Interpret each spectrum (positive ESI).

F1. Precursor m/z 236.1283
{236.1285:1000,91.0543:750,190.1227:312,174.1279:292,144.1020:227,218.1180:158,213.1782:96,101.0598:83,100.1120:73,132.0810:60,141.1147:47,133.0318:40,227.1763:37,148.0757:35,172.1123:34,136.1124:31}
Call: Likely formula C13H17NO3 ([M+H]+, ion C13H18NO3+). Estimated probability 0.94. Retention 2.9 min.
Peak assignments: 236.1285: C13H18NO3+ precursor | 218.1180: C13H16NO2+ | 190.1227: C12H16NO+ | 174.1279: C12H16N+ | 172.1123: C12H14N+ | 148.0757: C9H10NO+ | 144.1020: C7H14NO2+ | 136.1124: C9H14N+ | 132.0810: C9H10N+ | 101.0598: C5H9O2+ | 100.1120: C6H14N+ | 91.0543: C7H7+

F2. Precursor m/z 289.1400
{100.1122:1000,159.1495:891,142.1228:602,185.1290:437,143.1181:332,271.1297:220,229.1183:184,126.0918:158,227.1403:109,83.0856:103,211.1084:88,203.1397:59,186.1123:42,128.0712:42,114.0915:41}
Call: Likely formula C12H20N2O6 ([M+H]+, ion C12H21N2O6+). Estimated probability 0.99. Retention 2.9 min.
Chance of each structure for C12H20N2O6 [M+H]+: O=C(O)CC(=O)NCCCCCCNC(=O)CC(=O)O (in silico): 13% | something else: 87%
Peak assignments: 271.1297: C12H19N2O5+ | 229.1183: C10H17N2O4+ | 211.1084: C10H15N2O3+ | 203.1397: C9H19N2O3+ | 186.1123: C9H16NO3+ | 185.1290: C9H17N2O2+ | 159.1495: C8H19N2O+ | 143.1181: C7H15N2O+ | 142.1228: C8H16NO+ | 128.0712: C6H10NO2+ | 126.0918: C7H12NO+ | 114.0915: C6H12NO+ | 100.1122: C6H14N+ | 83.0856: C6H11+

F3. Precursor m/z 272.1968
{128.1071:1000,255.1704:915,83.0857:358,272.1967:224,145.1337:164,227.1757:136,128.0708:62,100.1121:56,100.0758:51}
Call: Composition C13H26N3O3+; not identified further. Estimated probability 0.96. Retention 2.9 min.
Peak assignments: 272.1967: C13H26N3O3+ precursor | 255.1704: C13H23N2O3+ | 227.1757: C12H23N2O2+ | 145.1337: C7H17N2O+ | 128.1071: C7H14NO+ | 128.0708: C6H10NO2+ | 100.1121: C6H14N+ | 100.0758: C5H10NO+ | 83.0857: C6H11+

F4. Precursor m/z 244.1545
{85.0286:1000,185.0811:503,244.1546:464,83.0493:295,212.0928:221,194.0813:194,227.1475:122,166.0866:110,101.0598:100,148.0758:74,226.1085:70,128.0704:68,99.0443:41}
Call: Composition C12H22NO4+; not identified further. Likely class: Fatty Acyls. Estimated probability 1.00. Retention 3.0 min.
Peak assignments: 244.1546: C12H22NO4+ precursor | 185.0811: C9H13O4+ | 166.0866: C9H12NO2+ | 148.0758: C9H10NO+ | 128.0704: C6H10NO2+ | 101.0598: C5H9O2+ | 99.0443: C5H7O2+ | 85.0286: C4H5O2+ | 83.0493: C5H7O+

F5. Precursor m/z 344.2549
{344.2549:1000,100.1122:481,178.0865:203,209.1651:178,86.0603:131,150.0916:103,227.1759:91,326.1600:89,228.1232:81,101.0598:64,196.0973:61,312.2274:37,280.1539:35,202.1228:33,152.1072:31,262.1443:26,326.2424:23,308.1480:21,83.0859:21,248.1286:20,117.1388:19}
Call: Likely formula C17H33N3O4 ([M+H]+, ion C17H34N3O4+). Estimated probability 0.86. Retention 3.1 min.
Peak assignments: 344.2549: C17H34N3O4+ precursor | 228.1232: C11H18NO4+ | 227.1759: C12H23N2O2+ | 209.1651: C12H21N2O+ | 178.0865: C10H12NO2+ | 152.1072: C9H14NO+ | 150.0916: C9H12NO+ | 117.1388: C6H17N2+ | 101.0598: C5H9O2+ | 100.1122: C6H14N+ | 86.0603: C4H8NO+ | 83.0859: C6H11+

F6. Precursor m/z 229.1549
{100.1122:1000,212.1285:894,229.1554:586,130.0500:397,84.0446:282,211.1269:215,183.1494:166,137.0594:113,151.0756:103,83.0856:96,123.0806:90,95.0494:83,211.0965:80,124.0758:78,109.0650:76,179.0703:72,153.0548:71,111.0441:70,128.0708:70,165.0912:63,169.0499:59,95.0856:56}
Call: Likely formula C11H20N2O3 ([M+H]+, ion C11H21N2O3+). Estimated probability 0.94. Retention 3.1 min.
Chance of each structure for C11H20N2O3 [M+H]+: 2-amino-5-(cyclohexylamino)-5-oxopentanoic acid, NC(CCC(=O)NC1CCCCC1)C(=O)O: 49% | something else: 51%
Peak assignments: 229.1554: C11H21N2O3+ precursor | 212.1285: C11H18NO3+ | 183.1494: C10H19N2O+ | 165.0912: C10H13O2+ | 151.0756: C9H11O2+ | 137.0594: C8H9O2+ | 130.0500: C5H8NO3+ | 128.0708: C6H10NO2+ | 124.0758: C7H10NO+ | 123.0806: C8H11O+ | 111.0441: C6H7O2+ | 109.0650: C7H9O+ | 100.1122: C6H14N+ | 95.0856: C7H11+ | 95.0494: C6H7O+ | 84.0446: C4H6NO+ | 83.0856: C6H11+

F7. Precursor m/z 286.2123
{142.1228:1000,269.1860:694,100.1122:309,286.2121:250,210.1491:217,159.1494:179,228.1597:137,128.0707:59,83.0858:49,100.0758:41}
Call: Likely formula C14H27N3O3 ([M+H]+, ion C14H28N3O3+). Estimated probability 0.85. Retention 3.2 min.
Chance of each structure for C14H27N3O3 [M+H]+: CC(=O)NCCCCCCNC(=O)CCCCC(N)=O (in silico): 19% | something else: 81%
Peak assignments: 286.2121: C14H28N3O3+ precursor | 269.1860: C14H25N2O3+ | 228.1597: C12H22NO3+ | 210.1491: C12H20NO2+ | 159.1494: C8H19N2O+ | 142.1228: C8H16NO+ | 128.0707: C6H10NO2+ | 100.1122: C6H14N+ | 100.0758: C5H10NO+ | 83.0858: C6H11+

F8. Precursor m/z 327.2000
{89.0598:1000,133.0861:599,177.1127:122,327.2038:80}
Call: C14H30O8, seen as [M+H]+; assigned to heptaethylene glycol, OCCOCCOCCOCCOCCOCCOCCO. Estimated probability 0.98. Retention 3.2 min.
Chance of each structure for C14H30O8 [M+H]+: heptaethylene glycol, OCCOCCOCCOCCOCCOCCOCCO: 98% | something else: 2%
Peak assignments: 327.2038: C14H31O8+ precursor | 177.1127: C8H17O4+ | 133.0861: C6H13O3+ | 89.0598: C4H9O2+

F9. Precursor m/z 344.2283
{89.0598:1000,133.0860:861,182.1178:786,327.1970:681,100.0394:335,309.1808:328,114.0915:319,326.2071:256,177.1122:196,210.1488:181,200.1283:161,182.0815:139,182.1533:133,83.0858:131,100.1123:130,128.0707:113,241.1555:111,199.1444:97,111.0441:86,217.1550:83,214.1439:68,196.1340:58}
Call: Composition C14H34NO8+; not identified further. Estimated probability 0.91. Retention 3.3 min.
Peak assignments: 214.1439: C11H20NO3+ | 210.1488: C12H20NO2+ | 196.1340: C11H18NO2+ | 182.1533: C11H20NO+ | 182.1178: C10H16NO2+ | 182.0815: C9H12NO3+ | 177.1122: C8H17O4+ | 133.0860: C6H13O3+ | 111.0441: C6H7O2+ | 89.0598: C4H9O2+ | 83.0858: C6H11+

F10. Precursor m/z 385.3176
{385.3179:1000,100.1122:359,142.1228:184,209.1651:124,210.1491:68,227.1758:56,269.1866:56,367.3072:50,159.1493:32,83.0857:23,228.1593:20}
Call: Composition C20H41N4O3+; not identified further. Likely class: Carboxylic acids and derivatives. Estimated probability 0.99. Retention 3.3 min.
Peak assignments: 385.3179: C20H41N4O3+ precursor | 367.3072: C20H39N4O2+ | 269.1866: C14H25N2O3+ | 228.1593: C12H22NO3+ | 227.1758: C12H23N2O2+ | 210.1491: C12H20NO2+ | 209.1651: C12H21N2O+ | 159.1493: C8H19N2O+ | 142.1228: C8H16NO+ | 100.1122: C6H14N+ | 83.0857: C6H11+

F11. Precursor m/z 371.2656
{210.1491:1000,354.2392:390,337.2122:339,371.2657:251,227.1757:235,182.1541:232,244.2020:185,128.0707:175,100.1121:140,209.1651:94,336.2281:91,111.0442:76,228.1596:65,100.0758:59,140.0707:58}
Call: Composition C18H35N4O4+; not identified further. Estimated probability 1.00. Retention 3.4 min.
Peak assignments: 371.2657: C18H35N4O4+ precursor | 354.2392: C18H32N3O4+ | 336.2281: C18H30N3O3+ | 244.2020: C12H26N3O2+ | 228.1596: C12H22NO3+ | 227.1757: C12H23N2O2+ | 210.1491: C12H20NO2+ | 209.1651: C12H21N2O+ | 182.1541: C11H20NO+ | 140.0707: C7H10NO2+ | 128.0707: C6H10NO2+ | 111.0442: C6H7O2+ | 100.1121: C6H14N+ | 100.0758: C5H10NO+

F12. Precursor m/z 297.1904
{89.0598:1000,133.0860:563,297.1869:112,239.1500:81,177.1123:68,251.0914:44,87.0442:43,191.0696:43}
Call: Likely formula C13H28O7 ([M+H]+, ion C13H29O7+). Estimated probability 0.98. Retention 3.4 min.
Peak assignments: 239.1500: C10H23O6+ | 177.1123: C8H17O4+ | 133.0860: C6H13O3+ | 89.0598: C4H9O2+ | 87.0442: C4H7O2+

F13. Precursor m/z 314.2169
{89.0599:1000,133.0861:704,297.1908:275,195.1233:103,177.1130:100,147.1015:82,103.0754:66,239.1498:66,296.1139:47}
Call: Likely formula C13H28O7 ([M+NH4]+, ion C13H32NO7+). Estimated probability 1.00. Retention 3.4 min.
Chance of each structure for C13H28O7 [M+NH4]+: hexaethylene glycol monomethyl ether, COCCOCCOCCOCCOCCOCCO: 30% | OCCCOCCOCCOCCOCCOCCO: 25% | CC(O)COCCOCCOCCOCCOCCO: 7% | something else: 38%
Peak assignments: 297.1908: C13H29O7+ | 239.1498: C10H23O6+ | 195.1233: C8H19O5+ | 147.1015: C7H15O3+ | 133.0861: C6H13O3+ | 103.0754: C5H11O2+ | 89.0599: C4H9O2+

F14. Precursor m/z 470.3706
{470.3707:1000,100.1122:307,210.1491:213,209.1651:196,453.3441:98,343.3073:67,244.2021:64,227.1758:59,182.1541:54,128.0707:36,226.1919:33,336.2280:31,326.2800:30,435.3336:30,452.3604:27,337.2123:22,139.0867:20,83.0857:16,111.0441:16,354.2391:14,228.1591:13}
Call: Likely formula C24H47N5O4 ([M+H]+, ion C24H48N5O4+). Estimated probability 0.99. Retention 3.4 min.
Peak assignments: 470.3707: C24H48N5O4+ precursor | 453.3441: C24H45N4O4+ | 452.3604: C24H46N5O3+ | 435.3336: C24H43N4O3+ | 354.2391: C18H32N3O4+ | 343.3073: C18H39N4O2+ | 326.2800: C18H36N3O2+ | 244.2021: C12H26N3O2+ | 228.1591: C12H22NO3+ | 227.1758: C12H23N2O2+ | 226.1919: C12H24N3O+ | 210.1491: C12H20NO2+ | 209.1651: C12H21N2O+ | 182.1541: C11H20NO+ | 139.0867: C7H11N2O+ | 128.0707: C6H10NO2+ | 111.0441: C6H7O2+ | 100.1122: C6H14N+ | 83.0857: C6H11+

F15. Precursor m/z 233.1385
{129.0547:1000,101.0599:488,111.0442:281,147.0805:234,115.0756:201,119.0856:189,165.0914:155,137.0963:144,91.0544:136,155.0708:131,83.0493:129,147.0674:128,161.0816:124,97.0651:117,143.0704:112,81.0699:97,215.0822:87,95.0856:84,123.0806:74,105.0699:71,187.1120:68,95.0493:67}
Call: Likely formula C11H20O5 ([M+H]+, ion C11H21O5+). Estimated probability 0.95. Retention 3.5 min.
Chance of each structure for C11H20O5 [M+H]+: 6-(5-hydroxypentoxy)-6-oxohexanoic acid, O=C(O)CCCCC(=O)OCCCCCO: 8% | 7-(4-hydroxybutoxy)-7-oxoheptanoic acid, O=C(O)CCCCCC(=O)OCCCCO: 6% | 6-O-(4-hydroxybutyl) 1-O-methyl hexanedioate, COC(=O)CCCCC(=O)OCCCCO: 3% | something else: 83%
Peak assignments: 165.0914: C10H13O2+ | 161.0816: C7H13O4+ | 155.0708: C8H11O3+ | 147.0805: C10H11O+ | 143.0704: C7H11O3+ | 137.0963: C9H13O+ | 129.0547: C6H9O3+ | 123.0806: C8H11O+ | 119.0856: C9H11+ | 115.0756: C6H11O2+ | 111.0442: C6H7O2+ | 105.0699: C8H9+ | 101.0599: C5H9O2+ | 97.0651: C6H9O+ | 95.0856: C7H11+ | 95.0493: C6H7O+ | 91.0544: C7H7+ | 83.0493: C5H7O+ | 81.0699: C6H9+

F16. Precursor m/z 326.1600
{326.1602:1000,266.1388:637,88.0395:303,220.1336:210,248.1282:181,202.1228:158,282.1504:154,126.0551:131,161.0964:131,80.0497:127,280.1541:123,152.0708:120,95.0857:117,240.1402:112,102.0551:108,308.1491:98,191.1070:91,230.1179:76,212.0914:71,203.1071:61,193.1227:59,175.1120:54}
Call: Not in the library, but it fragments like 3-Pyrrolidineacetic acid, 2-carboxy-4-[(1Z,3E,5R)-5-carboxy-1-methyl-1,3-hexadien-1-yl]-, (2S,3S,4S)- (CC(=CC=CC(C)C(=O)O)C1CNC(C(=O)O)C1CC(=O)O) offset by +14.0157 = +CH2. That gives C16H23NO6 ([M+H]+). Likely change: one more CH2 (methylated form or homolog). The formula is firmer than the structure. Retention 3.5 min.
Peak assignments: 326.1602: C16H24NO6+ precursor | 308.1491: C16H22NO5+ | 280.1541: C15H22NO4+ | 266.1388: C14H20NO4+ | 248.1282: C14H18NO3+ | 230.1179: C14H16NO2+ | 220.1336: C13H18NO2+ | 212.0914: C10H14NO4+ | 203.1071: C13H15O2+ | 202.1228: C13H16NO+ | 193.1227: C12H17O2+ | 191.1070: C12H15O2+ | 175.1120: C12H15O+ | 161.0964: C11H13O+ | 152.0708: C8H10NO2+ | 126.0551: C6H8NO2+ | 102.0551: C4H8NO2+ | 95.0857: C7H11+ | 88.0395: C3H6NO2+ | 80.0497: C5H6N+

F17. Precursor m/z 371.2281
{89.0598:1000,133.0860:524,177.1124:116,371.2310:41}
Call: Composition C16H35O9+; not identified further. Likely class: Organooxygen compounds. Estimated probability 0.99. Retention 3.5 min.
Peak assignments: 371.2310: C16H35O9+ precursor | 177.1124: C8H17O4+ | 133.0860: C6H13O3+ | 89.0598: C4H9O2+

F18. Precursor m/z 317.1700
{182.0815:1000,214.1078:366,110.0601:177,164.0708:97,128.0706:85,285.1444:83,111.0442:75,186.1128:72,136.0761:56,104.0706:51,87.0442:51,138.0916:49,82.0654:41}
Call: Likely formula C14H24N2O6 ([M+H]+, ion C14H25N2O6+). Estimated probability 0.95. Retention 3.6 min.
Chance of each structure for C14H24N2O6 [M+H]+: 4-{5-[(3-carboxypropyl)carbamoyl]pentanamido}butanoic acid, O=C(O)CCCNC(=O)CCCCC(=O)NCCCC(=O)O: 19% | COC(=O)CCNC(=O)CCCCC(=O)NCCC(=O)OC (in silico): 15% | something else: 66%
Peak assignments: 285.1444: C13H21N2O5+ | 214.1078: C10H16NO4+ | 186.1128: C9H16NO3+ | 182.0815: C9H12NO3+ | 164.0708: C9H10NO2+ | 138.0916: C8H12NO+ | 136.0761: C8H10NO+ | 128.0706: C6H10NO2+ | 111.0442: C6H7O2+ | 110.0601: C6H8NO+ | 104.0706: C4H10NO2+ | 87.0442: C4H7O2+ | 82.0654: C5H8N+

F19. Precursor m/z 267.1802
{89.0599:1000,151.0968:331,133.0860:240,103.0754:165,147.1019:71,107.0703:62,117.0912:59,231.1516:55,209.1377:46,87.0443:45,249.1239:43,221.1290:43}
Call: Likely formula C12H26O6 ([M+H]+, ion C12H27O6+). Estimated probability 0.91. Retention 3.6 min.
Chance of each structure for C12H26O6 [M+H]+: CC(CO)OCC(C)OCCOCCOCCO (in silico): 8% | CC(CO)OC(C)COCCOCCOCCO (in silico): 4% | CC(O)COC(C)COCCOCCOCCO (in silico): 3% | something else: 85%
Peak assignments: 209.1377: C9H21O5+ | 151.0968: C6H15O4+ | 147.1019: C7H15O3+ | 133.0860: C6H13O3+ | 117.0912: C6H13O2+ | 107.0703: C4H11O3+ | 103.0754: C5H11O2+ | 89.0599: C4H9O2+ | 87.0443: C4H7O2+

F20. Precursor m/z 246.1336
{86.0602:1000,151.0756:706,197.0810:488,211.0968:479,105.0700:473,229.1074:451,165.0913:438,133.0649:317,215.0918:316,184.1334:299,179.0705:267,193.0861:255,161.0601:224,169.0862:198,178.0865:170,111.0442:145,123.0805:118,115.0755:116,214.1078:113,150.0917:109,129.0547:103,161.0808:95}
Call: Composition C11H20NO5+; not identified further. Estimated probability 1.00. Retention 3.6 min.
Peak assignments: 229.1074: C11H17O5+ | 215.0918: C10H15O5+ | 214.1078: C10H16NO4+ | 211.0968: C11H15O4+ | 197.0810: C10H13O4+ | 193.0861: C11H13O3+ | 184.1334: C10H18NO2+ | 179.0705: C10H11O3+ | 178.0865: C10H12NO2+ | 169.0862: C9H13O3+ | 165.0913: C10H13O2+ | 161.0808: C7H13O4+ | 161.0601: C10H9O2+ | 151.0756: C9H11O2+ | 150.0917: C9H12NO+ | 133.0649: C9H9O+ | 129.0547: C6H9O3+ | 123.0805: C8H11O+ | 115.0755: C6H11O2+ | 111.0442: C6H7O2+ | 105.0700: C8H9+ | 86.0602: C4H8NO+

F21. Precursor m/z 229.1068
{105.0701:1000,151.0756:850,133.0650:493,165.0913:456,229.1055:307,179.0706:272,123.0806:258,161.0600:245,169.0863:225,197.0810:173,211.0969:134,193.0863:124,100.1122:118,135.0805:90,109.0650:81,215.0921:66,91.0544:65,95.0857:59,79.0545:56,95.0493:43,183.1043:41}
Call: Composition C11H17O5+; not identified further. Estimated probability 1.00. May be an in-source fragment of F20. Retention 3.6 min.
Peak assignments: 229.1055: C11H17O5+ precursor | 215.0921: C10H15O5+ | 211.0969: C11H15O4+ | 197.0810: C10H13O4+ | 193.0863: C11H13O3+ | 179.0706: C10H11O3+ | 169.0863: C9H13O3+ | 165.0913: C10H13O2+ | 161.0600: C10H9O2+ | 151.0756: C9H11O2+ | 135.0805: C9H11O+ | 133.0650: C9H9O+ | 123.0806: C8H11O+ | 109.0650: C7H9O+ | 105.0701: C8H9+ | 95.0857: C7H11+ | 95.0493: C6H7O+ | 91.0544: C7H7+ | 79.0545: C6H7+

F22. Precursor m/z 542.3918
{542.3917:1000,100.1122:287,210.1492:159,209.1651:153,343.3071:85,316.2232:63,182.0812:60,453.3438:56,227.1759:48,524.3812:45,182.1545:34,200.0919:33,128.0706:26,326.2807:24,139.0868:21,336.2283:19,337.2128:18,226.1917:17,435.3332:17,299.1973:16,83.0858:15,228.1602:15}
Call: Likely formula C27H51N5O6 ([M+H]+, ion C27H52N5O6+). Estimated probability 0.97. Retention 3.7 min.
Peak assignments: 542.3917: C27H52N5O6+ precursor | 524.3812: C27H50N5O5+ | 453.3438: C24H45N4O4+ | 435.3332: C24H43N4O3+ | 343.3071: C18H39N4O2+ | 337.2128: C18H29N2O4+ | 336.2283: C18H30N3O3+ | 326.2807: C18H36N3O2+ | 316.2232: C15H30N3O4+ | 299.1973: C15H27N2O4+ | 228.1602: C12H22NO3+ | 227.1759: C12H23N2O2+ | 226.1917: C12H24N3O+ | 210.1492: C12H20NO2+ | 209.1651: C12H21N2O+ | 200.0919: C9H14NO4+ | 182.1545: C11H20NO+ | 182.0812: C9H12NO3+ | 139.0868: C7H11N2O+ | 128.0706: C6H10NO2+ | 100.1122: C6H14N+ | 83.0858: C6H11+

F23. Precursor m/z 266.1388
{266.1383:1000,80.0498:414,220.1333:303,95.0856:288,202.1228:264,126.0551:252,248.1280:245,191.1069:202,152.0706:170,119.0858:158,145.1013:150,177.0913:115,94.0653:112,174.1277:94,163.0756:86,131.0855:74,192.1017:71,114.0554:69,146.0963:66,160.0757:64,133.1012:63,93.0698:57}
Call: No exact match. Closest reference: 3-Pyrrolidineacetic acid, 2-carboxy-4-[(1Z,3E,5R)-5-carboxy-1-methyl-1,3-hexadien-1-yl]-, (2S,3S,4S)-, CC(=CC=CC(C)C(=O)O)C1CNC(C(=O)O)C1CC(=O)O ([M+H]+ 312.1442), shifted by -46.0055 (-CH2O2). Ion C14H20NO4+, neutral C14H19NO4. The scaffold is a hypothesis. Retention 3.7 min.
Peak assignments: 266.1383: C14H20NO4+ precursor | 248.1280: C14H18NO3+ | 220.1333: C13H18NO2+ | 202.1228: C13H16NO+ | 192.1017: C11H14NO2+ | 191.1069: C12H15O2+ | 174.1277: C12H16N+ | 160.0757: C10H10NO+ | 152.0706: C8H10NO2+ | 146.0963: C10H12N+ | 145.1013: C11H13+ | 133.1012: C10H13+ | 131.0855: C10H11+ | 126.0551: C6H8NO2+ | 119.0858: C9H11+ | 95.0856: C7H11+ | 94.0653: C6H8N+ | 93.0698: C7H9+ | 80.0498: C5H6N+

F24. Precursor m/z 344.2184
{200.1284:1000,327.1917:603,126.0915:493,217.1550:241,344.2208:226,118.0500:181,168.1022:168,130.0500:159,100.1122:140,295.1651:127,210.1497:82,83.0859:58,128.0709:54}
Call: Likely formula C16H29N3O5 ([M+H]+, ion C16H30N3O5+). Estimated probability 0.81. Retention 3.7 min.
Peak assignments: 344.2208: C16H30N3O5+ precursor | 327.1917: C16H27N2O5+ | 295.1651: C15H23N2O4+ | 217.1550: C10H21N2O3+ | 210.1497: C12H20NO2+ | 200.1284: C10H18NO3+ | 168.1022: C9H14NO2+ | 130.0500: C5H8NO3+ | 128.0709: C6H10NO2+ | 126.0915: C7H12NO+ | 118.0500: C4H8NO3+ | 100.1122: C6H14N+ | 83.0859: C6H11+

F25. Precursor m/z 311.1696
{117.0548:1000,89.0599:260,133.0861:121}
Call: Composition C13H27O8+; not identified further. Estimated probability 1.00. Retention 3.7 min.
Peak assignments: 133.0861: C6H13O3+ | 117.0548: C5H9O3+ | 89.0599: C4H9O2+

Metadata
Organism or sample type: Pseudo-nitzschia multiseries
Acquired on: Q-Exactive
Study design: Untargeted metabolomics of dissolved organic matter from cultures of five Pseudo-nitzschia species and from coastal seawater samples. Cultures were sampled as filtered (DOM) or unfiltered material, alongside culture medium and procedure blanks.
Extract: unfiltered
Material: culture dissolved organic matter
Data set: Pseudonitzschia Metabolomes
Keywords: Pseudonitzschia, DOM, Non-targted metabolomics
